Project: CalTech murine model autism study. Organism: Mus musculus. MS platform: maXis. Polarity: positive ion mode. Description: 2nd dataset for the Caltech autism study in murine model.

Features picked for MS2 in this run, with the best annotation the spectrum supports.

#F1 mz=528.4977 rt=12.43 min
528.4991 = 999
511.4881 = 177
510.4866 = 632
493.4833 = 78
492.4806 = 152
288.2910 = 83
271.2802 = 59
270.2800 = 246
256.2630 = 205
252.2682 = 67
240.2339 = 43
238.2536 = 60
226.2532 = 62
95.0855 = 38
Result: Ion C32H66NO4+, likely [M+H]+ of C32H65NO4; structure open. Likely class: Sphingolipids.
Peaks: 528.4991 = precursor; 510.4866 = C32H64NO3+ (H2O lost); 270.2800 = C17H36NO+; 256.2630 = C16H34NO+; 252.2682 = C17H34N+; 238.2536 = C16H32N+; 226.2532 = C15H32N+; 95.0855 = C7H11+

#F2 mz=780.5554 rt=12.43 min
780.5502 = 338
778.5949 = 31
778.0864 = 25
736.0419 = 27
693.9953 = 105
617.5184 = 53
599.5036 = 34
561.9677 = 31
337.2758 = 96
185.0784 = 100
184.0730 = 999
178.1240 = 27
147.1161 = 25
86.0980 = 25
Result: [M+H]+ of PC 36:5, C44H78NO8P (rule-based lipid annotation).
Peaks: 780.5502 = precursor; 184.0730 = C5H15NO4P+

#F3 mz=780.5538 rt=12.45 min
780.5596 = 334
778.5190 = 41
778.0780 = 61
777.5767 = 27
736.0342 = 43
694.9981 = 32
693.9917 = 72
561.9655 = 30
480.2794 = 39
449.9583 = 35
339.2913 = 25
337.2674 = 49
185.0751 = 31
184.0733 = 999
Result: [M+H]+ of PC 36:5, C44H78NO8P (rule-based lipid annotation).
Peaks: 780.5596 = precursor; 184.0733 = C5H15NO4P+

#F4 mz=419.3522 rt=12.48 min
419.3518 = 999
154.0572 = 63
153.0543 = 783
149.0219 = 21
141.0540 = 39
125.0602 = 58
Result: Ion C27H47O3+, likely [M+H]+ of C27H46O3; structure open.
Peaks: 419.3518 = precursor; 153.0543 = C8H9O3+; 141.0540 = C7H9O3+; 125.0602 = C7H9O2+
Chance of each structure for C27H46O3 [M+H]+: CCCCCCCCCCCCCCCCCCCCC1=CC(=O)C=C(OC)C1=O (in silico), p=0.08; COc1c(O)cc(O)cc1CCC(C)CCCC(C)CCCC(C)CCC=C(C)C, p=0.04; not listed, p=0.88

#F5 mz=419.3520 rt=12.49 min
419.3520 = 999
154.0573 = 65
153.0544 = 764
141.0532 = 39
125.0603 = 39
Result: Ion C27H47O3+, likely [M+H]+ of C27H46O3; structure open.
Peaks: 419.3520 = precursor; 153.0544 = C8H9O3+; 125.0603 = C7H9O2+
Chance of each structure for C27H46O3 [M+H]+: CCCCCCCCCCCCCCCCCCCCC1=CC(=O)C=C(OC)C1=O (in silico), p=0.08; COc1c(O)cc(O)cc1CCC(C)CCCC(C)CCCC(C)CCC=C(C)C, p=0.04; not listed, p=0.88

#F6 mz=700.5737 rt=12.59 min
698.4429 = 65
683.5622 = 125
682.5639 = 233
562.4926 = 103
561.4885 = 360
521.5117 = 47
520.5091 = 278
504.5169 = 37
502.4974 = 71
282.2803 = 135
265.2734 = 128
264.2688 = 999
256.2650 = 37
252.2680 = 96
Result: Lipid: HexCer 18:1;O2/16:0 (C40H77NO8, [M+H]+).
Peaks: 682.5639 = C40H76NO7+ (H2O lost); 520.5091 = C34H66NO2+; 502.4974 = C34H64NO+; 264.2688 = C18H34N+; 252.2680 = C17H34N+

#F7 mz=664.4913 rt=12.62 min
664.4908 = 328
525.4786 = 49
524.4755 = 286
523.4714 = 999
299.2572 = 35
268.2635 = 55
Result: PE 30:0, C35H70NO8P, [M+H]+; phosphatidylethanolamine by its class-specific fragments.
Peaks: 664.4908 = precursor; 523.4714 = C33H63O4+; 268.2635 = C17H34NO+

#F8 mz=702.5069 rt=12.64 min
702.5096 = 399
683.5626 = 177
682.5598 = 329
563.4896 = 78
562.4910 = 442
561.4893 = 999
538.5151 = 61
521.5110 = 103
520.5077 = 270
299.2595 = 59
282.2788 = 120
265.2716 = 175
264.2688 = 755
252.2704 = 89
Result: Fragments are those of a phosphatidylethanolamine. Mass fits PE 33:2, C38H72NO8P, as [M+H]+.
Peaks: 702.5096 = precursor; 561.4893 = C36H65O4+; 520.5077 = C34H66NO2+; 282.2788 = C18H36NO+; 264.2688 = C18H34N+

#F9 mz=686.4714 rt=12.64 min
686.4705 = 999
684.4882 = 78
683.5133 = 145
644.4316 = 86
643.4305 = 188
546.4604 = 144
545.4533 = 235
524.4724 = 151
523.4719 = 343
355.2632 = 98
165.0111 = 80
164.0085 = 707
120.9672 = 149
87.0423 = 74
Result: Composition C35H70NNaO8P+; not identified further. Likely class: Glycerophospholipids.
Peaks: 686.4705 = precursor; 643.4305 = C33H65NaO8P+ (C2H5N lost); 545.4533 = C33H62NaO4+; 523.4719 = C33H63O4+; 355.2632 = C24H35O2+; 164.0085 = C2H8NNaO4P+

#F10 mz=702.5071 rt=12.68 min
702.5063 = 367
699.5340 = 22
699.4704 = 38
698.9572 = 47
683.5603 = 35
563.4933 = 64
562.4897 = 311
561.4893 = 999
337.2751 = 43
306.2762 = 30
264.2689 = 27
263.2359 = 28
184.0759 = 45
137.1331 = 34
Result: Fragments are those of a phosphatidylethanolamine. Mass fits PE 33:2, C38H72NO8P, as [M+H]+.
Peaks: 702.5063 = precursor; 561.4893 = C36H65O4+

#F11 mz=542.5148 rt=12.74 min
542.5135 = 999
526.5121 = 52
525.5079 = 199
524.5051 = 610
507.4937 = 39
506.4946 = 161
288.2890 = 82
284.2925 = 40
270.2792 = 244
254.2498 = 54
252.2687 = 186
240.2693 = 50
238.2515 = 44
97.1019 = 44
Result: Ion C33H68NO4+, likely [M+H]+ of C33H67NO4; structure open. Likely class: Sphingolipids.
Peaks: 542.5135 = precursor; 524.5051 = C33H66NO3+ (H2O lost); 506.4946 = C33H64NO2+ (2 H2O lost); 288.2890 = C17H38NO2+; 270.2792 = C17H36NO+; 252.2687 = C17H34N+; 240.2693 = C16H34N+; 97.1019 = C7H13+

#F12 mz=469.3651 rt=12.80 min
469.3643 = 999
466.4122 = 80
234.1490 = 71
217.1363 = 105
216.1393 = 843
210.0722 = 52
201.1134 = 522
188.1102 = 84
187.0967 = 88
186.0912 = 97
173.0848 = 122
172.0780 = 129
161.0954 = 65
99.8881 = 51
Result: No confident match or formula.
